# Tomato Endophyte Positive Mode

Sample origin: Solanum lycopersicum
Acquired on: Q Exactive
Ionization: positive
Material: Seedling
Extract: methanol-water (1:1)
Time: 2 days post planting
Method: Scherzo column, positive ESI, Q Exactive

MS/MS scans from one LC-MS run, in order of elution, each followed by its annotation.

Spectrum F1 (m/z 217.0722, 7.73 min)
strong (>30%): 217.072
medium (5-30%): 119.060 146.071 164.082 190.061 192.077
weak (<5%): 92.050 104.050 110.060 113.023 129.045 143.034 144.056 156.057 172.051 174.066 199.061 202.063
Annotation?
Ion C10H9N4O2+, likely [M+H]+ of C10H8N4O2; structure open. Class: Pteridines and derivatives.
Fragment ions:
217.072: C10H9N4O2+ (precursor)
199.061: C10H7N4O+ (loss of H2O)
190.061: C9H8N3O2+ (loss of HCN)
174.066: C9H8N3O+ (loss of HNCO)
172.051: C9H6N3O+ (loss of CH3NO)
146.071: C8H8N3+ (loss of C2HNO2)
144.056: C8H6N3+ (loss of C2H3NO2)
119.060: C7H7N2+ (loss of C3H2N2O2)
104.050: C7H6N+

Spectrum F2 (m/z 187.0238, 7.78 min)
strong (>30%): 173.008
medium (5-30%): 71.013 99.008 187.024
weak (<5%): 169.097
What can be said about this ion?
Ion C7H7O6+, likely [M+H]+ of C7H6O6; structure open.
Fragment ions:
187.024: C7H7O6+ (precursor)
173.008: C6H5O6+ (loss of CH2)
99.008: C4H3O3+ (loss of C3H4O3)
71.013: C3H3O2+
Possible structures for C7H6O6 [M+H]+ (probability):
COC(=O)c1occ(O)c(=O)c1O (in silico), p=4%
COC(=O)c1cc(O)c(O)c(=O)o1 (in silico), p=4%
COC(=O)c1oc(C(=O)O)cc1O (in silico), p=3%
other, p=89%

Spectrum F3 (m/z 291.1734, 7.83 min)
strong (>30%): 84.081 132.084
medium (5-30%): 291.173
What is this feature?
Ion C13H27N2O3S+, likely [M+H]+ of C13H26N2O3S; structure open. Class: Carboxylic acids and derivatives.
Fragment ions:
291.173: C13H27N2O3S+ (precursor)
132.084: C6H14NS+
84.081: C5H10N+

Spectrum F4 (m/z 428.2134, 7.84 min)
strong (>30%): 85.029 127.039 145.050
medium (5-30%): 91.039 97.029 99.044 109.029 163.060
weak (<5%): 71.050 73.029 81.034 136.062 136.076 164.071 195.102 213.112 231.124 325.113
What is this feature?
Ion C17H34NO11+, likely [M+NH4]+ of C17H30O11; structure open.
Fragment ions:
163.060: C6H11O5+
145.050: C6H9O4+
127.039: C6H7O3+
109.029: C6H5O2+
99.044: C5H7O2+
97.029: C5H5O2+
91.039: C3H7O3+
85.029: C4H5O2+
81.034: C5H5O+
Possible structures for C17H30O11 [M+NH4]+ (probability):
CC(C)=CCOC1OC(COC2OC(CO)C(O)C(O)C2O)C(O)C(O)C1O, p=35%
Lentztrehalose B, CC(C)=CCOC1C(CO)OC(OC2OC(CO)C(O)C(O)C2O)C(O)C1O, p=3%
other, p=62%

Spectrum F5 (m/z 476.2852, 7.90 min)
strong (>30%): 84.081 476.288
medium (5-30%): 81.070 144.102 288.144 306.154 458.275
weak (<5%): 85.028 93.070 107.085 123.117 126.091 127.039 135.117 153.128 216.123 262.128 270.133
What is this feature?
Tentative composition C23H42NO9+.
Fragment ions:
476.288: C23H42NO9+ (precursor)
458.275: C23H40NO8+ (loss of H2O)
306.154: C13H24NO7+
288.144: C13H22NO6+
270.133: C13H20NO5+
216.123: C10H18NO4+
153.128: C10H17O+
144.102: C7H14NO2+
93.070: C7H9+
84.081: C5H10N+
81.070: C6H9+

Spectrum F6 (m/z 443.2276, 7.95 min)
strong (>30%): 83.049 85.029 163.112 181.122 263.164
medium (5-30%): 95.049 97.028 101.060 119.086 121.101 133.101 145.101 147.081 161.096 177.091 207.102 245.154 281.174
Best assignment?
Ion formula C22H35O9+; adduct and structure open.
Fragment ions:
281.174: C16H25O4+
263.164: C16H23O3+
245.154: C16H21O2+
207.102: C12H15O3+
181.122: C11H17O2+
177.091: C11H13O2+
163.112: C11H15O+
161.096: C11H13O+
147.081: C10H11O+
145.101: C11H13+
133.101: C10H13+
121.101: C9H13+
119.086: C9H11+
101.060: C5H9O2+
97.028: C5H5O2+
95.049: C6H7O+
85.029: C4H5O2+
83.049: C5H7O+

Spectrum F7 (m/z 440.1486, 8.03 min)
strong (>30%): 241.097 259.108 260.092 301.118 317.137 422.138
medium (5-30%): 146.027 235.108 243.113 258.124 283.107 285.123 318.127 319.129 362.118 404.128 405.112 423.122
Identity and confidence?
Ion C19H26N3O7S+, likely [M+H]+ of C19H25N3O7S; structure open.
Fragment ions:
423.122: C19H23N2O7S+ (loss of NH3)
422.138: C19H24N3O6S+ (loss of H2O)
405.112: C19H21N2O6S+ (loss of H2O + NH3)
404.128: C19H22N3O5S+ (loss of 2 H2O)
362.118: C17H20N3O4S+ (loss of C2H6O3)
319.129: C16H19N2O5+
318.127: C16H20N3O2S+
317.137: C16H19N3O4+•
301.118: C16H17N2O4+
285.123: C16H17N2O3+
283.107: C16H15N2O3+
259.108: C14H15N2O3+
258.124: C14H16N3O2+
243.113: C14H15N2O2+
241.097: C14H13N2O2+
235.108: C12H15N2O3+
146.027: C5H8NO2S+

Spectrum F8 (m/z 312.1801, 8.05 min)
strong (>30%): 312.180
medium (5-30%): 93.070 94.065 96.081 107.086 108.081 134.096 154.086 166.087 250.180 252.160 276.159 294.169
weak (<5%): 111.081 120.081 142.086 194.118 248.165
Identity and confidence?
Ion formula C16H26NO5+; adduct and structure open.
Fragment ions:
312.180: C16H26NO5+ (precursor)
294.169: C16H24NO4+ (loss of H2O)
276.159: C16H22NO3+ (loss of 2 H2O)
252.160: C14H22NO3+ (loss of C2H4O2)
250.180: C15H24NO2+ (loss of CH2O3)
248.165: C15H22NO2+ (loss of CH2O2 + H2O)
194.118: C11H16NO2+
166.087: C9H12NO2+
154.086: C8H12NO2+
142.086: C7H12NO2+
134.096: C9H12N+
120.081: C8H10N+
111.081: C7H11O+
108.081: C7H10N+
107.086: C8H11+
96.081: C6H10N+
94.065: C6H8N+
93.070: C7H9+

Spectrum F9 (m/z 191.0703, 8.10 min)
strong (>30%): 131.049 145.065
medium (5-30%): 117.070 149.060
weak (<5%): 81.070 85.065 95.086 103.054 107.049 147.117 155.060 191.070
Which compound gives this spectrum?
Ion formula C11H11O3+; adduct and structure open.
Fragment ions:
191.070: C11H11O3+ (precursor)
149.060: C9H9O2+ (loss of C2H2O)
145.065: C10H9O+ (loss of CH2O2)
131.049: C9H7O+ (loss of C2H4O2)
117.070: C9H9+ (loss of C2H2O3)

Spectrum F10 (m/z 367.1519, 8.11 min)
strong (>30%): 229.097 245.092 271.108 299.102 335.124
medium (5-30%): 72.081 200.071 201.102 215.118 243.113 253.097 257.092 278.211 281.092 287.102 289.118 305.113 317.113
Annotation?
Ion C17H23N2O7+, likely [M+H]+ of C17H22N2O7; structure open.
Fragment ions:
335.124: C16H19N2O6+ (loss of CH4O)
317.113: C16H17N2O5+ (loss of CH6O2)
305.113: C15H17N2O5+ (loss of C2H6O2)
299.102: C16H15N2O4+ (loss of CH8O3)
289.118: C15H17N2O4+ (loss of C2H6O3)
287.102: C15H15N2O4+ (loss of C2H8O3)
281.092: C16H13N2O3+ (loss of CH10O4)
271.108: C15H15N2O3+ (loss of C2H8O4)
257.092: C14H13N2O3+
253.097: C15H13N2O2+
245.092: C13H13N2O3+
243.113: C14H15N2O2+
229.097: C13H13N2O2+
215.118: C13H15N2O+
201.102: C12H13N2O+
200.071: C12H10NO2+
72.081: C4H10N+

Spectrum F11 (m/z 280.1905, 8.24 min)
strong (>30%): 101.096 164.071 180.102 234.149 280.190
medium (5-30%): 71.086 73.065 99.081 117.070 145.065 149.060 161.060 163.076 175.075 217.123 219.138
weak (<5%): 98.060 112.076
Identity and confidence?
Tentative composition C16H26NO3+.
Fragment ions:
280.190: C16H26NO3+ (precursor)
234.149: C14H20NO2+ (loss of C2H6O)
219.138: C14H19O2+ (loss of C2H7NO)
217.123: C14H17O2+ (loss of C2H9NO)
180.102: C10H14NO2+
164.071: C9H10NO2+
163.076: C10H11O2+
149.060: C9H9O2+
145.065: C10H9O+
117.070: C9H9+
112.076: C6H10NO+
101.096: C6H13O+
99.081: C6H11O+
98.060: C5H8NO+
73.065: C4H9O+
71.086: C5H11+

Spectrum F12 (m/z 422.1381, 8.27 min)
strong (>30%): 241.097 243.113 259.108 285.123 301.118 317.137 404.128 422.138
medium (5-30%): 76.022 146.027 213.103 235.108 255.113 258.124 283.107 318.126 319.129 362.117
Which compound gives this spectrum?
Ion formula C19H24N3O6S+; adduct and structure open.
Fragment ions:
422.138: C19H24N3O6S+ (precursor)
404.128: C19H22N3O5S+ (loss of H2O)
362.117: C17H20N3O4S+ (loss of C2H4O2)
319.129: C16H19N2O5+
318.126: C16H20N3O2S+
317.137: C16H19N3O4+•
301.118: C16H17N2O4+
285.123: C16H17N2O3+
283.107: C16H15N2O3+
259.108: C14H15N2O3+
258.124: C14H16N3O2+
255.113: C15H15N2O2+
243.113: C14H15N2O2+
241.097: C14H13N2O2+
235.108: C12H15N2O3+
213.103: C13H13N2O+
146.027: C5H8NO2S+
76.022: C2H6NS+
